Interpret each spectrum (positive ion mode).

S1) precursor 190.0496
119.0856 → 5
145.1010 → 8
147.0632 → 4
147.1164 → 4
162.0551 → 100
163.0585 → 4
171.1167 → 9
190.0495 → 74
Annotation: C10H8NO3+; most likely C10H7NO3 as [M+H]+. No structure assigned. Estimated probability 0.91. Retention time: 1.3 min.
Possible structures (probability): Kynurenic acid, O=C(O)c1cc(=O)c2ccccc2[nH]1 as [M+H]+, p=0.39; 2-oxo-3-phenyl-1,3-oxazol-3-ium-3-carbaldehyde, O=C[N+]1(c2ccccc2)C=COC1=O as [M]+, p=0.08; (8-hydroxyquinolin-2-yl) formate, O=COc1ccc2cccc(O)c2n1 as [M+H]+, p=0.08; not listed, p=0.45
Peak formulas, by exact mass: 190.0495: C10H8NO3+ (precursor); 162.0551: C9H8NO2+ (loss of CO)

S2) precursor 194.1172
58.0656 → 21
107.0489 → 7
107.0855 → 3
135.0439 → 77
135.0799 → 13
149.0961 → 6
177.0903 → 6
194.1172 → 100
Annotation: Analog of Dimoxamine (CCC(N)Cc1cc(OC)c(C)cc1OC); mass difference -30.0470, -C2H6. (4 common, 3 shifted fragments) Likely C11H15NO2, observed as [M+H]+. Treat the relationship as a lead only. Retention time: 1.5 min.
Peak formulas, by exact mass: 194.1172: C11H16NO2+ (precursor); 177.0903: C11H13O2+ (loss of NH3); 135.0439: C8H7O2+ (loss of C3H9N); 107.0855: C8H11+ (loss of C3H5NO2); 107.0489: C7H7O+ (loss of C4H9NO)

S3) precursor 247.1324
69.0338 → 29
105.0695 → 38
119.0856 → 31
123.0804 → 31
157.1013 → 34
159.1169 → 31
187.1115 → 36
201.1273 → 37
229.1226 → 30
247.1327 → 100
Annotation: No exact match. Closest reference: Dihydroartemisinin, CC1CCC2C(C)C(O)OC3OC4(C)CCC1C32OO4 ([M+H-2H2O]+ 249.1485), shifted by -2.0157 (-H2). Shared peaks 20, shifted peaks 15. That gives C15H19O3+. Treat the relationship as a lead only. Retention time: 1.6 min.
Peak formulas, by exact mass: 247.1327: C15H19O3+ (precursor); 229.1226: C15H17O2+ (loss of H2O); 201.1273: C14H17O+ (loss of CH2O2); 187.1115: C13H15O+ (loss of C2H4O2); 159.1169: C12H15+ (loss of C3H4O3); 157.1013: C12H13+ (loss of C3H6O3); 119.0856: C9H11+; 105.0695: C8H9+; 69.0338: C4H5O+

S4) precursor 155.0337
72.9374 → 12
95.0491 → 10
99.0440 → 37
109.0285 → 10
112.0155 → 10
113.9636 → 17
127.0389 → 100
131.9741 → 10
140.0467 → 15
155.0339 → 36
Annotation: C7H7O4+; most likely C7H6O4 as [M+H]+. No structure assigned. Estimated probability 0.95. Retention time: 1.7 min.
Peak formulas, by exact mass: 155.0339: C7H7O4+ (precursor); 127.0389: C6H7O3+ (loss of CO); 112.0155: C5H4O3+•; 109.0285: C6H5O2+ (loss of CH2O2); 99.0440: C5H7O2+ (loss of C2O2)

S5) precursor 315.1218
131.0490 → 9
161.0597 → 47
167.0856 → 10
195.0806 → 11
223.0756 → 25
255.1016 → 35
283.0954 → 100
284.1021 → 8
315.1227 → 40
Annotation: C18H19O5+ fits the precursor and fragments; [M+H]+ of C18H18O5. Structure not assigned. Retention time: 1.7 min.
Peak formulas, by exact mass: 315.1227: C18H19O5+ (precursor); 283.0954: C17H15O4+ (loss of CH4O); 255.1016: C16H15O3+ (loss of C2H4O2); 223.0756: C15H11O2+ (loss of C3H8O3); 195.0806: C14H11O+; 167.0856: C13H11+; 161.0597: C10H9O2+; 131.0490: C9H7O+

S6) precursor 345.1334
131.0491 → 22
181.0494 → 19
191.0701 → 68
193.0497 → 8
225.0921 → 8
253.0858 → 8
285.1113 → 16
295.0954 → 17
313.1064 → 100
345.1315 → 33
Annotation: Composition C19H21O6+; not identified further. Estimated probability 0.99. Retention time: 1.8 min.
Peak formulas, by exact mass: 345.1315: C19H21O6+ (precursor); 313.1064: C18H17O5+ (loss of CH4O); 295.0954: C18H15O4+ (loss of CH6O2); 285.1113: C17H17O4+ (loss of C2H4O2); 253.0858: C16H13O3+ (loss of C3H8O3); 193.0497: C10H9O4+; 191.0701: C11H11O3+; 181.0494: C9H9O4+; 131.0491: C9H7O+

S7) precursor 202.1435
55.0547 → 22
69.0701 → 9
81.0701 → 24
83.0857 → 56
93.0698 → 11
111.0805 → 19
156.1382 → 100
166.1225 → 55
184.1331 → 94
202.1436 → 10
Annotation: C10H20NO3+; most likely C10H19NO3 as [M+H]+. No structure assigned. Class: Carboxylic acids and derivatives. Estimated probability 0.87. Retention time: 1.8 min.
Peak formulas, by exact mass: 202.1436: C10H20NO3+ (precursor); 184.1331: C10H18NO2+ (loss of H2O); 166.1225: C10H16NO+ (loss of 2 H2O); 156.1382: C9H18NO+ (loss of CH2O2); 111.0805: C7H11O+ (loss of C3H9NO2); 93.0698: C7H9+; 83.0857: C6H11+; 81.0701: C6H9+; 69.0701: C5H9+; 55.0547: C4H7+

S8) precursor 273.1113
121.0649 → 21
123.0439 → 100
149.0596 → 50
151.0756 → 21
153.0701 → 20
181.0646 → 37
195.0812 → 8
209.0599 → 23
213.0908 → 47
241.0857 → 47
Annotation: C16H17O4+; most likely C16H16O4 as [M+H]+. No structure assigned. Class: Stilbenes. Estimated probability 0.99. Retention time: 1.9 min.
Possible structures for C16H16O4 [M+H]+ (probability): 3,3'-dimethoxystilbene-4,4'-diol, COc1cc(C=Cc2ccc(O)c(OC)c2)ccc1O, p=0.30; COc1ccc(C=Cc2ccc(OC)c(O)c2)cc1O, p=0.07; COc1cc(C=Cc2cccc(OC)c2O)ccc1O, p=0.06; not listed, p=0.57
Peak formulas, by exact mass: 241.0857: C15H13O3+ (loss of CH4O); 213.0908: C14H13O2+ (loss of C2H4O2); 209.0599: C14H9O2+ (loss of C2H8O2); 195.0812: C14H11O+ (loss of C2H6O3); 181.0646: C13H9O+ (loss of C3H8O3); 153.0701: C12H9+; 151.0756: C9H11O2+; 149.0596: C9H9O2+; 123.0439: C7H7O2+; 121.0649: C8H9O+

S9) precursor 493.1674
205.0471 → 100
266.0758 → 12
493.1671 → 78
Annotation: C22H30NaO11+; most likely C22H30O11 as [M+Na]+. No structure assigned. Estimated probability 0.95. Retention time: 2.0 min.
Possible structures for C22H30O11 [M+Na]+ (probability): COc1cc(C(O)C(CO)Oc2c(OC)cc(C(O)C(O)CO)cc2OC)cc(OC)c1O (in silico), p=0.18; not listed, p=0.82
Peak formulas, by exact mass: 493.1671: C22H30NaO11+ (precursor); 266.0758: C11H15NaO6+•; 205.0471: C9H10NaO4+

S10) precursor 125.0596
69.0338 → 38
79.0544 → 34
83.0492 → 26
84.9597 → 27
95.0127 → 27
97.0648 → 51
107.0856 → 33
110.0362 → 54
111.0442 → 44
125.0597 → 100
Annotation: Composition C7H9O2+; not identified further. Possibly formed in the source. Estimated probability 1.00. Retention time: 2.0 min.
Peak formulas, by exact mass: 125.0597: C7H9O2+ (precursor); 111.0442: C6H7O2+ (loss of CH2); 110.0362: C6H6O2+•; 97.0648: C6H9O+ (loss of CO); 95.0127: C5H3O2+ (loss of C2H6); 83.0492: C5H7O+ (loss of C2H2O); 79.0544: C6H7+ (loss of CH2O2); 69.0338: C4H5O+ (loss of C3H4O)

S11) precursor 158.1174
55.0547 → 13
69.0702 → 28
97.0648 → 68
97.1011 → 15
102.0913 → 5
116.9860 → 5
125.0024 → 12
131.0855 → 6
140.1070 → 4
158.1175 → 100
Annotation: Composition C8H16NO2+; not identified further. Estimated probability 1.00. Retention time: 2.1 min.
Peak formulas, by exact mass: 158.1175: C8H16NO2+ (precursor); 140.1070: C8H14NO+ (loss of H2O); 102.0913: C5H12NO+ (loss of C3H4O); 97.1011: C7H13+ (loss of CH3NO2); 97.0648: C6H9O+ (loss of C2H7NO); 69.0702: C5H9+ (loss of C3H7NO2); 55.0547: C4H7+

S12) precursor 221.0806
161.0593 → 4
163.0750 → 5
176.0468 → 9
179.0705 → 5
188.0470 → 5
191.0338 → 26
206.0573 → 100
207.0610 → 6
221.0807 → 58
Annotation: Composition C12H13O4+; not identified further. Estimated probability 1.00. Retention time: 2.2 min.
Peak formulas, by exact mass: 221.0807: C12H13O4+ (precursor); 206.0573: C11H10O4+•; 191.0338: C10H7O4+ (loss of C2H6); 179.0705: C10H11O3+ (loss of C2H2O); 163.0750: C10H11O2+ (loss of C2H2O2); 161.0593: C10H9O2+ (loss of C2H4O2)

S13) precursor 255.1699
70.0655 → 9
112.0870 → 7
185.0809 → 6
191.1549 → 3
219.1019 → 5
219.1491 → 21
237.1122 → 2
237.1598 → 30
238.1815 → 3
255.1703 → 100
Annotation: Composition C13H23N2O3+; not identified further. Estimated probability 0.96. Retention time: 2.2 min.
Peak formulas, by exact mass: 255.1703: C13H23N2O3+ (precursor); 237.1598: C13H21N2O2+ (loss of H2O); 219.1491: C13H19N2O+ (loss of 2 H2O); 191.1549: C12H19N2+ (loss of CH2O2 + H2O); 70.0655: C4H8N+

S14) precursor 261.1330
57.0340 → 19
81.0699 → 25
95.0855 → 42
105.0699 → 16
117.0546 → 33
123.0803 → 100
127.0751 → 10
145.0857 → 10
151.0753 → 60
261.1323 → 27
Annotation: Composition C12H21O6+; not identified further. Estimated probability 0.99. Retention time: 2.3 min.
Peak formulas, by exact mass: 261.1323: C12H21O6+ (precursor); 151.0753: C9H11O2+; 145.0857: C7H13O3+; 127.0751: C7H11O2+; 117.0546: C5H9O3+; 105.0699: C8H9+; 95.0855: C7H11+; 81.0699: C6H9+; 57.0340: C3H5O+

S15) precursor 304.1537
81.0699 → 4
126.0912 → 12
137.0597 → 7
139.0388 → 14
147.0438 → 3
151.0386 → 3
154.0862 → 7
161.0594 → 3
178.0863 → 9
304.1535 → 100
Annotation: Composition C17H22NO4+; not identified further. Estimated probability 0.98. Retention time: 2.4 min.
Peak formulas, by exact mass: 304.1535: C17H22NO4+ (precursor); 178.0863: C10H12NO2+; 161.0594: C10H9O2+; 154.0862: C8H12NO2+; 151.0386: C8H7O3+; 147.0438: C9H7O2+; 139.0388: C7H7O3+; 137.0597: C8H9O2+; 126.0912: C7H12NO+; 81.0699: C6H9+

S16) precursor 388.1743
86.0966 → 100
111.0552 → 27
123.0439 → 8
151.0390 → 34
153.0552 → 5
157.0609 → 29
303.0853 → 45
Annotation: C21H26NO6+; most likely C21H25NO6 as [M+H]+. No structure assigned. Estimated probability 0.92. Retention time: 2.4 min.
Possible structures for C21H25NO6 [M+H]+ (probability): Oc1ccc(C2Oc3c(c(O)cc(O)c3CN3CCCCC3)CC2O)cc1O (in silico), p=0.12; Oc1ccc(C2Oc3cc(O)c(CN4CCCCC4)c(O)c3CC2O)cc1O (in silico), p=0.05; not listed, p=0.83
Peak formulas, by exact mass: 303.0853: C16H15O6+ (loss of C5H11N); 153.0552: C8H9O3+; 151.0390: C8H7O3+; 123.0439: C7H7O2+; 86.0966: C5H12N+

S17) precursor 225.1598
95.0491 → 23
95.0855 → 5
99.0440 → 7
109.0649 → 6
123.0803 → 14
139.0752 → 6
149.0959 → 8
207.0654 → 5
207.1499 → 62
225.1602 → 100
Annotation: C12H21N2O2+; most likely C12H20N2O2 as [M+H]+. No structure assigned. Estimated probability 0.97. Retention time: 2.4 min.
Peak formulas, by exact mass: 225.1602: C12H21N2O2+ (precursor); 207.1499: C12H19N2O+ (loss of H2O); 149.0959: C10H13O+ (loss of C2H8N2O); 139.0752: C8H11O2+ (loss of C4H10N2); 109.0649: C7H9O+; 99.0440: C5H7O2+; 95.0855: C7H11+; 95.0491: C6H7O+

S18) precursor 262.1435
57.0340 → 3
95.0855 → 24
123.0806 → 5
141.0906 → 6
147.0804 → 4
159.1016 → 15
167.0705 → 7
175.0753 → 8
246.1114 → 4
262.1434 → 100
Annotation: Composition C15H20NO3+; not identified further. Estimated probability 0.99. Retention time: 2.4 min.
Peak formulas, by exact mass: 262.1434: C15H20NO3+ (precursor); 175.0753: C11H11O2+ (loss of C4H9NO); 167.0705: C9H11O3+ (loss of C6H9N); 159.1016: C8H15O3+; 147.0804: C10H11O+; 141.0906: C8H13O2+; 95.0855: C7H11+; 57.0340: C3H5O+

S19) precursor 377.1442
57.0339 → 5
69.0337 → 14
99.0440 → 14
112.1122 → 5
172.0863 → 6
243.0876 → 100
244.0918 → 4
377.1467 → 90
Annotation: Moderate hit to Riboflavin, n1(CC(O)C(O)C(O)CO)c2nc(=O)nc(O)c-2nc2cc(C)c(C)cc21; C17H20N4O6 as [M+H]+. The formula is firmer than the structure. Belongs to Pteridines and derivatives. Retention time: 2.5 min.
Peak formulas, by exact mass: 377.1467: C17H21N4O6+ (precursor); 243.0876: C12H11N4O2+; 172.0863: C10H10N3+; 99.0440: C5H7O2+; 69.0337: C4H5O+; 57.0339: C3H5O+

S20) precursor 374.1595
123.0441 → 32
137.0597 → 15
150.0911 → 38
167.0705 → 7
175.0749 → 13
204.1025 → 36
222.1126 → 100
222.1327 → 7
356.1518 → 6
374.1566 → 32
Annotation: C20H24NO6+; most likely C20H23NO6 as [M+H]+. No structure assigned. Class: Flavonoids. Estimated probability 0.94. Retention time: 2.5 min.
Possible structures for C20H23NO6 [M+H]+ (probability): Oc1ccc(C2Oc3cc(O)c(C4CCCCN4)c(O)c3CC2O)cc1O (in silico), p=0.08; Oc1ccc(C2Oc3c(c(O)cc(O)c3C3CCCCN3)CC2O)cc1O (in silico), p=0.04; not listed, p=0.88
Peak formulas, by exact mass: 374.1566: C20H24NO6+ (precursor); 222.1126: C12H16NO3+; 204.1025: C12H14NO2+; 175.0749: C11H11O2+; 167.0705: C9H11O3+; 150.0911: C9H12NO+; 137.0597: C8H9O2+; 123.0441: C7H7O2+

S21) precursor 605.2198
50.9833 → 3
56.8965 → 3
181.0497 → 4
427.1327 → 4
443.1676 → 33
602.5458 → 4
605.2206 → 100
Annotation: Composition C28H38NaO13+; not identified further. Estimated probability 0.96. Retention time: 2.5 min.
Peak formulas, by exact mass: 605.2206: C28H38NaO13+ (precursor); 443.1676: C22H28NaO8+; 181.0497: C9H9O4+; 50.9833: CNaO+

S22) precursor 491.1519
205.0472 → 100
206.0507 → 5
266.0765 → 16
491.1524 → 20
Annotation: C22H28NaO11+; most likely C22H28O11 as [M+Na]+. No structure assigned. Estimated probability 0.96. Retention time: 2.6 min.
Possible structures for C22H28O11 [M+Na]+ (probability): COc1cc(C(=O)C(CO)Oc2c(OC)cc(C(O)C(O)CO)cc2OC)cc(OC)c1O (in silico), p=0.19; not listed, p=0.81
Peak formulas, by exact mass: 491.1524: C22H28NaO11+ (precursor); 266.0765: C11H15NaO6+•; 205.0472: C9H10NaO4+

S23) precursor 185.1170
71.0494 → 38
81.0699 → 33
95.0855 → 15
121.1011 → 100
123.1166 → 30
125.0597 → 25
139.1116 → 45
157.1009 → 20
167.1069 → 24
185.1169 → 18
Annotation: Composition C10H17O3+; not identified further. Estimated probability 1.00. Retention time: 2.6 min.
Peak formulas, by exact mass: 185.1169: C10H17O3+ (precursor); 167.1069: C10H15O2+ (loss of H2O); 139.1116: C9H15O+ (loss of CH2O2); 125.0597: C7H9O2+ (loss of C3H8O); 123.1166: C9H15+ (loss of CH2O3); 95.0855: C7H11+ (loss of C3H6O3); 81.0699: C6H9+; 71.0494: C4H7O+

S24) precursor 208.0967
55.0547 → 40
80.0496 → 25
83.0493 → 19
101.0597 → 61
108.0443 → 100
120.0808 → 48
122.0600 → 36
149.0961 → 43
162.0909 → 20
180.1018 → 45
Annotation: Composition C11H14NO3+; not identified further. Estimated probability 0.93. Retention time: 2.6 min.
Peak formulas, by exact mass: 180.1018: C10H14NO2+ (loss of CO); 162.0909: C10H12NO+ (loss of CH2O2); 149.0961: C10H13O+ (loss of CHNO2); 122.0600: C7H8NO+ (loss of C4H6O2); 120.0808: C8H10N+ (loss of C3H4O3); 108.0443: C6H6NO+; 101.0597: C5H9O2+; 83.0493: C5H7O+; 80.0496: C5H6N+; 55.0547: C4H7+

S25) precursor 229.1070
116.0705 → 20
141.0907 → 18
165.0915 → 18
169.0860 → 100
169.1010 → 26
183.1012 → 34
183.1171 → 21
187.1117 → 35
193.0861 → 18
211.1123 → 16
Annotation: C11H17O5+; most likely C11H16O5 as [M+H]+. No structure assigned. Estimated probability 0.91. Retention time: 2.6 min.
Peak formulas, by exact mass: 193.0861: C11H13O3+ (loss of 2 H2O); 183.1012: C10H15O3+ (loss of CH2O2); 169.0860: C9H13O3+ (loss of C2H4O2); 165.0915: C10H13O2+ (loss of CH2O2 + H2O); 141.0907: C8H13O2+ (loss of C3H4O3)

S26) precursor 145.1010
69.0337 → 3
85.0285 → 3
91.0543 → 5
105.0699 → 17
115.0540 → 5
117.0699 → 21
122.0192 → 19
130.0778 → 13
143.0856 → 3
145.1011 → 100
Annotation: Composition C11H13+; not identified further. Possibly formed in the source. Estimated probability 1.00. Retention time: 2.6 min.
Peak formulas, by exact mass: 145.1011: C11H13+ (precursor); 130.0778: C10H10+•; 117.0699: C9H9+ (loss of C2H4); 115.0540: C9H7+ (loss of C2H6); 105.0699: C8H9+ (loss of C3H4); 91.0543: C7H7+ (loss of C4H6)

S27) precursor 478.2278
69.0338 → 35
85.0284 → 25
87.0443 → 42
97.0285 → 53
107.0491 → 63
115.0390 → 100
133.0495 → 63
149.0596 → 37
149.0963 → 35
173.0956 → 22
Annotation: [M+NH4]+ of C21H32O11; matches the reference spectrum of CC(CCc1ccc(O)cc1)OC1OC(COC2OCC(O)(CO)C2O)C(O)C(O)C1O. Regioisomers cannot be ruled out by MS2. (Lipids and lipid-like molecules > Fatty Acyls). Retention time: 2.6 min.
Peak formulas, by exact mass: 173.0956: C12H13O+; 149.0963: C10H13O+; 149.0596: C9H9O2+; 133.0495: C5H9O4+; 115.0390: C5H7O3+; 107.0491: C7H7O+; 97.0285: C5H5O2+; 87.0443: C4H7O2+; 85.0284: C4H5O2+; 69.0338: C4H5O+

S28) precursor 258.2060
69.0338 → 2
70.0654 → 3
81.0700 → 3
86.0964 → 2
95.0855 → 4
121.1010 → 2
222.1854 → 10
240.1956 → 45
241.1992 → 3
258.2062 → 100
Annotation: C14H28NO3+; most likely C14H27NO3 as [M+H]+. No structure assigned. Estimated probability 0.91. Retention time: 2.6 min.
Possible structures for C14H27NO3 [M+H]+ (probability): CC1NC(CCCCCCCC(=O)O)CCC1O, p=0.20; not listed, p=0.80
Peak formulas, by exact mass: 258.2062: C14H28NO3+ (precursor); 240.1956: C14H26NO2+ (loss of H2O); 222.1854: C14H24NO+ (loss of 2 H2O); 95.0855: C7H11+; 86.0964: C5H12N+; 81.0700: C6H9+; 70.0654: C4H8N+; 69.0338: C4H5O+

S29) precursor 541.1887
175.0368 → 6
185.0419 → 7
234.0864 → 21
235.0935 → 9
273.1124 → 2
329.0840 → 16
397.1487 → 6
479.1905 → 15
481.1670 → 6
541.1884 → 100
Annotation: C23H34NaO13+; most likely C23H34O13 as [M+Na]+. No structure assigned. Class: Saccharolipids. Estimated probability 0.97. Retention time: 2.7 min.
Possible structures for C23H34O13 [M+Na]+ (probability): COc1cc(CCCO)cc(OC)c1OC1OC(COC(=O)CC(C)(O)CC(=O)O)C(O)C(O)C1O (in silico), p=0.21; not listed, p=0.79
Peak formulas, by exact mass: 541.1884: C23H34NaO13+ (precursor); 481.1670: C21H30NaO11+ (loss of C2H4O2); 479.1905: C22H32NaO10+ (loss of CH2O3); 397.1487: C19H25O9+; 329.0840: C12H18NaO9+; 273.1124: C16H17O4+; 235.0935: C11H16NaO4+; 234.0864: C11H15NaO4+•; 185.0419: C6H10NaO5+; 175.0368: C8H8NaO3+

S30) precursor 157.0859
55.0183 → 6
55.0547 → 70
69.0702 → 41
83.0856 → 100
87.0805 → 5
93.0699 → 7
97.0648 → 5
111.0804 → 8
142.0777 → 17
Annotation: Composition C8H13O3+; not identified further. Estimated probability 1.00. Retention time: 2.7 min.
Peak formulas, by exact mass: 111.0804: C7H11O+ (loss of CH2O2); 97.0648: C6H9O+ (loss of C2H4O2); 93.0699: C7H9+ (loss of CH2O2 + H2O); 87.0805: C5H11O+ (loss of C3H2O2); 83.0856: C6H11+ (loss of C2H2O3); 69.0702: C5H9+ (loss of C3H4O3); 55.0547: C4H7+; 55.0183: C3H3O+

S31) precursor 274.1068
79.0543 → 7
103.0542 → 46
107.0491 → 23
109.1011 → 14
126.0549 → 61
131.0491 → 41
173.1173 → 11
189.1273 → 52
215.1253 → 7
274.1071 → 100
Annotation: Composition C15H16NO4+; not identified further. Estimated probability 1.00. Retention time: 2.8 min.
Possible structures for C15H15NO4 [M+H]+ (probability): Cc1cc(O)cc(=O)n1C(Cc1ccccc1)C(=O)O, p=0.17; Cc1c(O)c(=O)ccn1C(Cc1ccccc1)C(=O)O, p=0.16; not listed, p=0.67
Peak formulas, by exact mass: 274.1071: C15H16NO4+ (precursor); 131.0491: C9H7O+; 126.0549: C6H8NO2+; 107.0491: C7H7O+; 103.0542: C8H7+; 79.0543: C6H7+

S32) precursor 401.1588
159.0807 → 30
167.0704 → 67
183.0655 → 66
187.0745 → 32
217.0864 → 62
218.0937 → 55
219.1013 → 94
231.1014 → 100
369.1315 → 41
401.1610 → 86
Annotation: Composition C22H25O7+; not identified further. Estimated probability 1.00. Retention time: 2.8 min.
Possible structures for C22H26O8 [M+H-H2O]+ (probability): COc1cc2c(c(OC)c1O)C1c3c(cc(OC)c(O)c3OC)OCC(C2)C1CO, p=0.07; syringaresinol, COc1cc(C2OCC3C(c4cc(OC)c(O)c(OC)c4)OCC23)cc(OC)c1O, p=0.05; not listed, p=0.88
Peak formulas, by exact mass: 401.1610: C22H25O7+ (precursor); 231.1014: C14H15O3+; 219.1013: C13H15O3+; 218.0937: C13H14O3+•; 217.0864: C13H13O3+; 187.0745: C12H11O2+; 183.0655: C9H11O4+; 167.0704: C9H11O3+; 159.0807: C11H11O+

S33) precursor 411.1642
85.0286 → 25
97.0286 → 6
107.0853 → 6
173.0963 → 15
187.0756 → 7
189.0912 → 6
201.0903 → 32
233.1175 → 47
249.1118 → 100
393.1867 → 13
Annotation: Composition C20H27O9+; not identified further. Estimated probability 0.95. Retention time: 2.8 min.
Peak formulas, by exact mass: 249.1118: C14H17O4+; 233.1175: C14H17O3+; 201.0903: C13H13O2+; 189.0912: C12H13O2+; 187.0756: C12H11O2+; 173.0963: C12H13O+; 107.0853: C8H11+; 97.0286: C5H5O2+; 85.0286: C4H5O2+

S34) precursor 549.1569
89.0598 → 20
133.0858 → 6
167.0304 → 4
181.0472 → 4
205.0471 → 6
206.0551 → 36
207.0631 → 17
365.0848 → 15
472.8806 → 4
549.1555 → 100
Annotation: C24H30NaO13+; most likely C24H30O13 as [M+Na]+. No structure assigned. Class: Tannins. Estimated probability 0.97. Retention time: 2.8 min.
Possible structures for C24H30O13 [M+Na]+ (probability): COc1cc(C(=O)OCC2OC(Oc3c(OC)cc(CO)cc3OC)C(O)C(O)C2O)cc(OC)c1O (in silico), p=0.16; COc1cc(C(=O)OCC2OC(Oc3cc(OC)c(OC)c(OC)c3)C(O)C(O)C2O)cc(OC)c1O, p=0.07; COc1cc(OC)c(OC2OC(COC(=O)c3cc(OC)c(O)c(OC)c3)C(O)C(O)C2O)c(OC)c1 (in silico), p=0.03; not listed, p=0.74
Peak formulas, by exact mass: 549.1555: C24H30NaO13+ (precursor); 365.0848: C15H18NaO9+; 207.0631: C9H12NaO4+; 206.0551: C9H11NaO4+•; 205.0471: C9H10NaO4+; 181.0472: C7H10NaO4+; 89.0598: C4H9O2+

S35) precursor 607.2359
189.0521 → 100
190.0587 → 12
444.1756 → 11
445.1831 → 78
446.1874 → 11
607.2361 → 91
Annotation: C28H40NaO13+; most likely C28H40O13 as [M+Na]+. No structure assigned. Class: Lignan glycosides. Estimated probability 0.96. Retention time: 2.8 min.
Possible structures for C28H40O13 [M+Na]+ (probability): COc1cc(CC(CO)C(CO)Cc2cc(OC)c(OC3OC(CO)C(O)C(O)C3O)c(OC)c2)cc(OC)c1O, p=0.45; COCC(Cc1cc(OC)c(O)c(OC)c1)C(COC1OC(CO)C(O)C(O)C1O)Cc1cc(O)c(O)c(OC)c1, p=0.04; COc1cc(CC(CO)C(COC2OC(CO)C(O)C(O)C2O)Cc2cc(OC)c(O)c(OC)c2)cc(OC)c1O, p=0.03; not listed, p=0.48
Peak formulas, by exact mass: 607.2361: C28H40NaO13+ (precursor); 445.1831: C22H30NaO8+; 444.1756: C22H29NaO8+•; 189.0521: C9H10NaO3+

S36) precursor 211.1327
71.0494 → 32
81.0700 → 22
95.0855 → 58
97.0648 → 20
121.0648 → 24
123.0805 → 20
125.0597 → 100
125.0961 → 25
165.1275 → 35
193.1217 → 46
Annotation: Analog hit: 5-(6-Methyl-6-hydroxyheptyl)furan-2(5H)-one | CC(C)(O)CCCCCC1C=CC(=O)O1 | [M+H-H2O]+ | delta +15.9949 | +O. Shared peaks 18, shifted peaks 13. Ion formula C12H19O3+. The formula is firmer than the structure. Retention time: 2.9 min.
Peak formulas, by exact mass: 193.1217: C12H17O2+ (loss of H2O); 165.1275: C11H17O+ (loss of CH2O2); 125.0597: C7H9O2+ (loss of C5H10O); 121.0648: C8H9O+ (loss of C4H10O2); 97.0648: C6H9O+; 95.0855: C7H11+; 81.0700: C6H9+; 71.0494: C4H7O+

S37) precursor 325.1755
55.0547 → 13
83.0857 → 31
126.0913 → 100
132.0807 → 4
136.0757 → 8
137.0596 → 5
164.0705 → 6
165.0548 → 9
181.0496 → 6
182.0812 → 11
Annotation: Tentative composition C16H25N2O5+. Estimated probability 0.58. Retention time: 2.9 min.
Peak formulas, by exact mass: 182.0812: C9H12NO3+; 181.0496: C9H9O4+; 165.0548: C9H9O3+; 164.0705: C9H10NO2+; 137.0596: C8H9O2+; 136.0757: C8H10NO+; 132.0807: C9H10N+; 126.0913: C7H12NO+; 83.0857: C6H11+; 55.0547: C4H7+

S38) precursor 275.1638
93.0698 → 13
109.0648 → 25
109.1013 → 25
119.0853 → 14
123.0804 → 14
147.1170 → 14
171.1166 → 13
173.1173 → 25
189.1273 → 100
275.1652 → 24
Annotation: Composition C17H23O3+; not identified further. Estimated probability 1.00. Retention time: 2.9 min.
Peak formulas, by exact mass: 275.1652: C17H23O3+ (precursor); 189.1273: C13H17O+ (loss of C4H6O2); 173.1173: C9H17O3+; 171.1166: C13H15+; 147.1170: C11H15+; 119.0853: C9H11+; 109.1013: C8H13+; 109.0648: C7H9O+; 93.0698: C7H9+

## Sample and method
Species: Homo sapiens
Acquired on: Q Exactive
Preparation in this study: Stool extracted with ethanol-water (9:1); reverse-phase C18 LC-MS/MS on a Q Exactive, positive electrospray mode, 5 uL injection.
Sample: material: stool; treatment: sleep restriction/sleep loss; method: C18 reverse phase, positive mode, Q Exactive; extract: ethanol-water (9:1); time: visit 2
Title: ONR Primary - Stool
Repository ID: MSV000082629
